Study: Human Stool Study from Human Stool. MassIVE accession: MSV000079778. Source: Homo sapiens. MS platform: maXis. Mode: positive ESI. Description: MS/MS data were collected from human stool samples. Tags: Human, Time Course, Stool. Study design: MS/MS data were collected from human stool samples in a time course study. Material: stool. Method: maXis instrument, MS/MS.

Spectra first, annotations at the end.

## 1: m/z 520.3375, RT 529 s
98.9845 ... 3; 104.1088 ... 17; 124.9986 ... 8 "C2H6O4P+"; 129.0948 ... 3; 184.0732 ... 100 "C5H15NO4P+"; 185.0761 ... 9; 258.1067 ... 7; 337.2730 ... 3; 502.3332 ... 5 "C26H49NO6P+"; 520.3368 ... 13 "C26H51NO7P+ (precursor)"
## 2: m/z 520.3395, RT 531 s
104.1079 ... 15 "C5H14NO+"; 105.1115 ... 3; 124.9994 ... 9 "C2H6O4P+"; 184.0732 ... 100 "C5H15NO4P+"; 185.0771 ... 7; 337.2727 ... 4 "C21H37O3+"; 502.3275 ... 3; 520.3373 ... 18 "C26H51NO7P+ (precursor)"
## 3: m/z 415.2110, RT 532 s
91.0575 ... 5; 105.0702 ... 7 "C8H9+"; 106.0509 ... 6; 107.0860 ... 17 "C8H11+"; 115.0186 ... 3; 117.0708 ... 3; 119.0865 ... 100 "C9H11+"; 120.0884 ... 9; 121.0928 ... 4; 123.1142 ... 3; 129.0564 ... 4; 133.0653 ... 7 "C9H9O+"; 135.0806 ... 13 "C9H11O+"; 135.1150 ... 4; 145.0628 ... 13; 147.0612 ... 3; 160.1228 ... 3; 177.0894 ... 3; 191.1070 ... 3; 217.1153 ... 5; 219.2122 ... 4 "C16H27+"; 237.2195 ... 12; 271.2019 ... 4

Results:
1 (520.3375): Tentative: LPC 18:2 (C26H50NO7P, [M+H]+).
2 (520.3395): Lipid: LPC 18:2 (C26H50NO7P, [M+H]+).
3 (415.2110): Ion formula C24H31O6+; adduct and structure open.
